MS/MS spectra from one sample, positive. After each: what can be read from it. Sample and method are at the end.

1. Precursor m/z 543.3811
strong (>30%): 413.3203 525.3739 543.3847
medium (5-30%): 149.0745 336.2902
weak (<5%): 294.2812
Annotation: C29H55N2O5S+; most likely C29H54N2O5S as [M+H]+. No structure assigned. Estimated probability 0.95. Eluted at 194 s.
Candidates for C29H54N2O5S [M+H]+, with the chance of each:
- CCCCCCCCC=CCCCCCCCC(=O)SCCNC(=O)CCNC(=O)C(O)C(C)(C)CO (in silico) 0.17
- something else 0.83
Peak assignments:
- 149.0745 = C5H13N2OS+
- 336.2902 = C21H38NO2+
- 413.3203 = C23H45N2O2S+ (C6H10O3 lost)
- 525.3739 = C29H53N2O4S+ (H2O lost)
- 543.3847 = precursor

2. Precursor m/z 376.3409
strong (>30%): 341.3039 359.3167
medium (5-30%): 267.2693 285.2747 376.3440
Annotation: C21H46NO4+; most likely C21H42O4 as [M+NH4]+. No structure assigned. Likely class: Glycerolipids. Estimated probability 1.00. Eluted at 222 s.
Peak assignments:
- 267.2693 = C18H35O+ (C3H11NO3 lost)
- 341.3039 = C21H41O3+ (H2O + NH3 lost)
- 359.3167 = C21H43O4+ (NH3 lost)
- 376.3440 = precursor

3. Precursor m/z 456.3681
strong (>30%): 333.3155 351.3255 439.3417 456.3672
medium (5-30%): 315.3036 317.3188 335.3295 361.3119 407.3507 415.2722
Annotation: C26H50NO5+; most likely C26H46O5 as [M+NH4]+. No structure assigned. Estimated probability 0.96. Eluted at 241 s.
Candidates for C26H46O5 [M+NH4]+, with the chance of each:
- CCCCCCCCCCCCCCCCCC=C1CC(CO)(COC(C)=O)OC1=O 0.46
- something else 0.54
Peak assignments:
- 315.3036 = C23H39+ (C3H11NO5 lost)
- 317.3188 = C23H41+ (C3H9NO5 lost)
- 333.3155 = C23H41O+ (C3H9NO4 lost)
- 335.3295 = C23H43O+ (C3H7NO4 lost)
- 351.3255 = C23H43O2+ (C3H7NO3 lost)
- 361.3119 = C24H41O2+ (C2H9NO3 lost)
- 439.3417 = C26H47O5+ (NH3 lost)
- 456.3672 = precursor

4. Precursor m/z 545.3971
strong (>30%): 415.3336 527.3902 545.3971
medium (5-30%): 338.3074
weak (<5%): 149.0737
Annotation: C29H57N2O5S+; most likely C29H56N2O5S as [M+H]+. No structure assigned. Estimated probability 0.94. Eluted at 245 s.
Candidates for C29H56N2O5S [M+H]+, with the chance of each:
- CCCCCCCCCCCCCCCCCC(=O)SCCNC(=O)CCNC(=O)C(O)C(C)(C)CO (in silico) 0.17
- something else 0.83
Peak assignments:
- 149.0737 = C5H13N2OS+
- 527.3902 = C29H55N2O4S+ (H2O lost)
- 545.3971 = precursor

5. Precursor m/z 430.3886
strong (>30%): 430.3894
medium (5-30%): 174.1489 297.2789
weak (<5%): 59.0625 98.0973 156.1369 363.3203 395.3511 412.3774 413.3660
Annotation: Ion formula C25H52NO4+; adduct and structure open. Likely class: Fatty Acyls. Estimated probability 1.00. Eluted at 248 s.
Peak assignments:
- 98.0973 = C6H12N+
- 174.1489 = C9H20NO2+
- 297.2789 = C19H37O2+ (C6H15NO2 lost)
- 395.3511 = C25H47O3+ (H2O + NH3 lost)
- 412.3774 = C25H50NO3+ (H2O lost)
- 430.3894 = precursor

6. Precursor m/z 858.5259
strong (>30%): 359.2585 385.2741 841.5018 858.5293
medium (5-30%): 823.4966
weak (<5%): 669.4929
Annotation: Ion formula probably C48H77NO10P+. Eluted at 249 s.
Peak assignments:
- 359.2585 = C23H35O3+
- 385.2741 = C25H37O3+
- 841.5018 = C48H74O10P+ (NH3 lost)
- 858.5293 = precursor

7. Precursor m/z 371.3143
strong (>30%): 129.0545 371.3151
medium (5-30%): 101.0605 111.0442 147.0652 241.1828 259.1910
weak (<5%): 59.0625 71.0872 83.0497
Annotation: [M+H]+, C22H42O4, CCCCC(CC)COC(=O)CCCCC(=O)OCC(CC)CCCC, Di(2-ethylhexyl) adipate [level 2]. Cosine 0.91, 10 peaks. Eluted at 250 s.
Peak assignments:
- 83.0497 = C5H7O+
- 101.0605 = C5H9O2+
- 111.0442 = C6H7O2+
- 129.0545 = C6H9O3+
- 147.0652 = C6H11O4+
- 259.1910 = C14H27O4+ (*OC(=O)CCCCC(=O)OCC(CC)CCCC)
- 371.3151 = precursor

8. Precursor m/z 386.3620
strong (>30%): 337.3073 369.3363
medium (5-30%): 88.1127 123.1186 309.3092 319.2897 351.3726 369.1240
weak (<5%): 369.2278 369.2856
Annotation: Ion formula C23H48NO3+; adduct and structure open. Estimated probability 0.93. Eluted at 253 s.
Candidates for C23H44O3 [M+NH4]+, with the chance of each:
- Methyl 13-oxodocosanoate, CCCCCCCCCC(=O)CCCCCCCCCCCC(=O)OC 0.06
- 6-oxotricosanoic acid, CCCCCCCCCCCCCCCCCC(=O)CCCCC(=O)O 0.05
- methyl 12-oxodocosanoate, CCCCCCCCCCC(=O)CCCCCCCCCCC(=O)OC 0.04
- 17-oxotricosanoic acid, CCCCCCC(=O)CCCCCCCCCCCCCCCC(=O)O 0.03
- something else 0.82
Peak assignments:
- 369.3363 = C23H45O3+ (NH3 lost)

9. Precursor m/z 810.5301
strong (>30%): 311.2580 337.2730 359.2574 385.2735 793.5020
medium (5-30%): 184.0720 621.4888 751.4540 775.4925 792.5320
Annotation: C44H77NO10P+; most likely C44H73O10P as [M+NH4]+. No structure assigned. Likely class: Glycerophospholipids. Estimated probability 0.94. Eluted at 262 s.
Peak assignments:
- 184.0720 = C9H12O4+•
- 311.2580 = C19H35O3+
- 337.2730 = C21H37O3+
- 359.2574 = C23H35O3+
- 751.4540 = C41H68O10P+ (C3H9N lost)
- 775.4925 = C44H72O9P+ (H2O + NH3 lost)
- 793.5020 = C44H74O10P+ (NH3 lost)

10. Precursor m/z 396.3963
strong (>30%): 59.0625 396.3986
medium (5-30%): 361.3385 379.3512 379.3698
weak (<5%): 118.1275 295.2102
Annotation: Unassigned. Eluted at 268 s.

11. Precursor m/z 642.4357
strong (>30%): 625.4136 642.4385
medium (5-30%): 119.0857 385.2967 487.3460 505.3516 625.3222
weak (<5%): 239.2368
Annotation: Unassigned. Eluted at 276 s.

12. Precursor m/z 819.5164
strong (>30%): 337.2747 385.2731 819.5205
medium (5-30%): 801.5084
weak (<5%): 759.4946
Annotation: Ion formula probably C46H76O10P+. Eluted at 277 s.
Peak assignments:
- 337.2747 = C21H37O3+
- 759.4946 = C44H72O8P+ (C2H4O2 lost)
- 801.5084 = C46H74O9P+ (H2O lost)
- 819.5205 = precursor

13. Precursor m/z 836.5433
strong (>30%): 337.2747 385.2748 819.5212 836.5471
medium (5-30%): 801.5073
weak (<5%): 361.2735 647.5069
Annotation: C46H79NO10P+; most likely C46H75O10P as [M+NH4]+. No structure assigned. Likely class: Glycerophospholipids. Estimated probability 0.99. Eluted at 277 s.
Peak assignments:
- 337.2747 = C21H37O3+
- 361.2735 = C23H37O3+
- 385.2748 = C25H37O3+
- 801.5073 = C46H74O9P+ (H2O + NH3 lost)
- 819.5212 = C46H76O10P+ (NH3 lost)
- 836.5471 = precursor

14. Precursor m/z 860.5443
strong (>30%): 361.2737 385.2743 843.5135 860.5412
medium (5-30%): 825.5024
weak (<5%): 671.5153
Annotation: Ion formula probably C48H79NO10P+. Eluted at 277 s.
Peak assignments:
- 361.2737 = C23H37O3+
- 385.2743 = C25H37O3+
- 671.5153 = C42H72O4P+ (C6H7NO6 lost)
- 825.5024 = C48H74O9P+ (H2O + NH3 lost)
- 843.5135 = C48H76O10P+ (NH3 lost)
- 860.5412 = precursor

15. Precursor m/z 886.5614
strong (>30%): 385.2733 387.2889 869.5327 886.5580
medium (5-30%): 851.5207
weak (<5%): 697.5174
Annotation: C50H81NO10P+; most likely C50H77O10P as [M+NH4]+. No structure assigned. Estimated probability 0.98. Eluted at 279 s.
Peak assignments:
- 387.2889 = C25H39O3+
- 851.5207 = C50H76O9P+ (H2O + NH3 lost)
- 869.5327 = C50H78O10P+ (NH3 lost)
- 886.5580 = precursor

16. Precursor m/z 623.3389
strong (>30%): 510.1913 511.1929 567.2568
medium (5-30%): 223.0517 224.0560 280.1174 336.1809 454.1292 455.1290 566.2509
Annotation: Unknown. Eluted at 281 s.

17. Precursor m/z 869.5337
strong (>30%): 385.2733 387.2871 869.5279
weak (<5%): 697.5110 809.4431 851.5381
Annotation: Ion formula probably C50H78O10P+. Eluted at 282 s.
Peak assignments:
- 387.2871 = C25H39O3+
- 869.5279 = precursor

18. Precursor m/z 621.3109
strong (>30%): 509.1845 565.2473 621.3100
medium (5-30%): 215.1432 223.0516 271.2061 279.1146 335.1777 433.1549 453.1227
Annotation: C33H51O7P2+; most likely C33H50O7P2 as [M+H]+. No structure assigned. Likely class: Benzene and substituted derivatives. Estimated probability 0.95. Eluted at 283 s.
Candidates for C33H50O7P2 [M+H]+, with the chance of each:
- CC(C)(C)c1ccc(OP2OCC3(CO2)COP(=O)(Oc2ccc(C(C)(C)C)cc2C(C)(C)C)OC3)c(C(C)(C)C)c1 0.30
- CC(C)(C)c1ccc(OP2(=O)OCC3(CO2)COP(=O)(c2ccc(C(C)(C)C)cc2C(C)(C)C)OC3)c(C(C)(C)C)c1 (in silico) 0.04
- something else 0.66
Peak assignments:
- 215.1432 = C15H19O+
- 223.0516 = C11H12O3P+
- 271.2061 = C19H27O+
- 279.1146 = C15H20O3P+
- 433.1549 = C19H31O7P2+ (C14H20 lost)
- 453.1227 = C21H27O7P2+ (C12H24 lost)
- 509.1845 = C25H35O7P2+ (C8H16 lost)
- 565.2473 = C29H43O7P2+ (C4H8 lost)
- 621.3100 = precursor

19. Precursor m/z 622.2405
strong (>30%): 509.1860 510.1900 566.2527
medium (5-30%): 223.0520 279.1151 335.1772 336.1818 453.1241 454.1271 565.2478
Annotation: Not annotated. Eluted at 286 s.

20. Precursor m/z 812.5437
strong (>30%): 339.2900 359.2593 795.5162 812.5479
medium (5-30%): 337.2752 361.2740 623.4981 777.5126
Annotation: Ion formula probably C44H79NO10P+. Eluted at 288 s.
Peak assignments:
- 337.2752 = C21H37O3+
- 339.2900 = C21H39O3+
- 359.2593 = C23H35O3+
- 361.2740 = C23H37O3+
- 795.5162 = C44H76O10P+ (NH3 lost)
- 812.5479 = precursor

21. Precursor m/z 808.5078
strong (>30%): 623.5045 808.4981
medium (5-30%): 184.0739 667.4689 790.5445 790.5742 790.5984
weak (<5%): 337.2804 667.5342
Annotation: C44H75NO10P+; most likely C44H74NO10P as [M+H]+. No structure assigned. Likely class: Glycerophospholipids. Estimated probability 0.95. Eluted at 300 s.
Peak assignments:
- 184.0739 = C5H15NO4P+
- 667.4689 = C38H68O7P+ (C6H7NO3 lost)

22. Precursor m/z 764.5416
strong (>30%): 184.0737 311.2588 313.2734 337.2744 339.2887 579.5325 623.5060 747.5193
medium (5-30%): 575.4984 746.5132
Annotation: phosphatidylserine; PS 34:0; C40H78NO10P; [M+H]+. Only the total of carbons and double bonds is known. Eluted at 304 s.
Peak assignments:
- 311.2588 = C19H35O3+
- 313.2734 = C19H37O3+
- 337.2744 = C21H37O3+
- 339.2887 = C21H39O3+
- 579.5325 = C37H71O4+ (C3H8NO6P lost)
- 746.5132 = C40H75O10P+•
- 747.5193 = C40H76O10P+ (NH3 lost)

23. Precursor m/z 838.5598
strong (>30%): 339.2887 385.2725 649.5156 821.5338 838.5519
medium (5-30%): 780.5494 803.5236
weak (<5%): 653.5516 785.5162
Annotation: PG 40:7, C46H77O10P, [M+NH4]+; phosphatidylglycerol (or its isomer BMP) by its class-specific fragments. Eluted at 308 s.
Peak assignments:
- 339.2887 = C21H39O3+
- 780.5494 = C44H79NO8P+ (C2H2O2 lost)
- 803.5236 = C46H76O9P+ (H2O + NH3 lost)
- 821.5338 = C46H78O10P+ (NH3 lost)
- 838.5519 = precursor

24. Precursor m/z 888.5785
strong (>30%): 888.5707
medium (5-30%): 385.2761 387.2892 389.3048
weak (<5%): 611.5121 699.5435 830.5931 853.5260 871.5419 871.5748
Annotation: Formula only (level 4): ion C50H83NO10P+; adduct uncertain. Eluted at 308 s.
Peak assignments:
- 387.2892 = C25H39O3+
- 389.3048 = C25H41O3+
- 871.5748 = C50H82NO9P+•
- 888.5707 = precursor

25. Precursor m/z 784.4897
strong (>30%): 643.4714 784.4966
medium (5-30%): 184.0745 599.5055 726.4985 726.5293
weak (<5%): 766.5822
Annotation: Level 4: C45H71NO8P+. Eluted at 310 s.
Peak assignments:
- 184.0745 = C12H10NO+
- 643.4714 = C43H63O4+ (C2H8NO4P lost)
- 726.4985 = C44H71O6P+•
- 784.4966 = precursor

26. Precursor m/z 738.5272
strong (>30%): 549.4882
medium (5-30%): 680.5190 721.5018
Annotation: [M+NH4]+ of PG 32:1, C38H73O10P (rule-based lipid annotation). Eluted at 317 s.
Peak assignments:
- 549.4882 = C35H65O4+ (C3H12NO6P lost)
- 680.5190 = C36H75NO8P+ (C2H2O2 lost)
- 721.5018 = C38H74O10P+ (NH3 lost)

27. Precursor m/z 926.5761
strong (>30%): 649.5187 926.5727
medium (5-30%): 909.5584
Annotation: PI 40:7, C49H81O13P, [M+NH4]+; phosphatidylinositol by its class-specific fragments. Sum composition; the individual chains are not resolved. Eluted at 318 s.

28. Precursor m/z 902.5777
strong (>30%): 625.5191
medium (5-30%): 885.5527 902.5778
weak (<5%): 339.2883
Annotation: C47H85NO13P+; most likely C47H81O13P as [M+NH4]+. No structure assigned. Estimated probability 1.00. Eluted at 321 s.
Peak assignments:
- 339.2883 = C21H39O3+
- 885.5527 = C47H82O13P+ (NH3 lost)
- 902.5778 = precursor

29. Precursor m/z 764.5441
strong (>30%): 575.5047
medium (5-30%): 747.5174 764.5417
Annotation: C40H79NO10P+; most likely C40H75O10P as [M+NH4]+. No structure assigned. Estimated probability 0.94. Eluted at 328 s.
Peak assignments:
- 575.5047 = C37H67O4+ (C3H12NO6P lost)
- 747.5174 = C40H76O10P+ (NH3 lost)
- 764.5417 = precursor

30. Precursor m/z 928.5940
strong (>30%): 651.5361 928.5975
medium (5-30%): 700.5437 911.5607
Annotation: Fragments are those of a phosphatidylinositol. Mass fits PI 40:6, C49H83O13P, as [M+NH4]+. Eluted at 328 s.
Peak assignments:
- 911.5607 = C49H84O13P+ (NH3 lost)
- 928.5975 = precursor

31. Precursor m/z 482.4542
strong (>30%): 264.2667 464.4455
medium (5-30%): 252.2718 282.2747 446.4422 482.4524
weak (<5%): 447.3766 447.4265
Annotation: Not annotated. Eluted at 329 s.

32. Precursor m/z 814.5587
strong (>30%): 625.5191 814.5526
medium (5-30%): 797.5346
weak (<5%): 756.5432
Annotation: C44H81NO10P+; most likely C44H77O10P as [M+NH4]+. No structure assigned. Estimated probability 0.97. Eluted at 330 s.
Peak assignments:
- 797.5346 = C44H78O10P+ (NH3 lost)
- 814.5526 = precursor

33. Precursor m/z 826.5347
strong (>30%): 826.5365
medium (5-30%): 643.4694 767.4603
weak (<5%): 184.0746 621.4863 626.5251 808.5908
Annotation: C46H78NNaO8P+; most likely C46H78NO8P as [M+Na]+. No structure assigned. Estimated probability 0.99. Eluted at 331 s.
Peak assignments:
- 184.0746 = C12H10NO+
- 767.4603 = C43H69NaO8P+ (C3H9N lost)
- 826.5365 = precursor

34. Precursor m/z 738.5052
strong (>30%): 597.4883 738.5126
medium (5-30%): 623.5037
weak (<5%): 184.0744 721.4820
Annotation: [M+H]+ of PE 36:5, C41H72NO8P (rule-based lipid annotation). Eluted at 340 s.
Peak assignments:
- 597.4883 = C39H65O4+ (C2H8NO4P lost)
- 623.5037 = C37H70NO4P+•
- 721.4820 = C41H70O8P+ (NH3 lost)
- 738.5126 = precursor

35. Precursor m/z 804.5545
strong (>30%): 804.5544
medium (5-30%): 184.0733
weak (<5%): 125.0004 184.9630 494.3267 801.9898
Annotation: Level 3: PC 38:7 | C46H78NO8P | [M+H]+. Only the total of carbons and double bonds is known. Eluted at 340 s.
Peak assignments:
- 125.0004 = C2H6O4P+
- 184.0733 = C5H15NO4P+
- 804.5544 = precursor

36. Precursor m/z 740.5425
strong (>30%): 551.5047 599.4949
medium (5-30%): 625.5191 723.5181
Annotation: Fragments are those of a phosphatidylglycerol (or its isomer BMP). Mass fits PG 32:0, C38H75O10P, as [M+NH4]+. Eluted at 347 s.
Peak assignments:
- 551.5047 = C35H67O4+ (C3H12NO6P lost)
- 723.5181 = C38H76O10P+ (NH3 lost)

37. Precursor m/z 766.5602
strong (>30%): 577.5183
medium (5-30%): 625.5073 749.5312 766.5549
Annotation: Fragments are those of a phosphatidylglycerol (or its isomer BMP). Mass fits PG 34:1, C40H77O10P, as [M+NH4]+. Eluted at 353 s.
Peak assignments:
- 577.5183 = C37H69O4+ (C3H12NO6P lost)
- 749.5312 = C40H78O10P+ (NH3 lost)
- 766.5549 = precursor

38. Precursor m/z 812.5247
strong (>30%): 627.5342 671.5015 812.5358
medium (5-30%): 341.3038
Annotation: phosphatidylethanolamine; PE 42:10; C47H74NO8P; [M+H]+. Eluted at 354 s.
Peak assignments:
- 341.3038 = C21H41O3+
- 627.5342 = C41H71O4+ (C6H4NO4P lost)

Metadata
Source: Mus musculus
Genotype: mdx/mTR mutant
Method: positive mode
Material: tibialis anterior skeletal muscle
Health: muscular dystrophy model
Study: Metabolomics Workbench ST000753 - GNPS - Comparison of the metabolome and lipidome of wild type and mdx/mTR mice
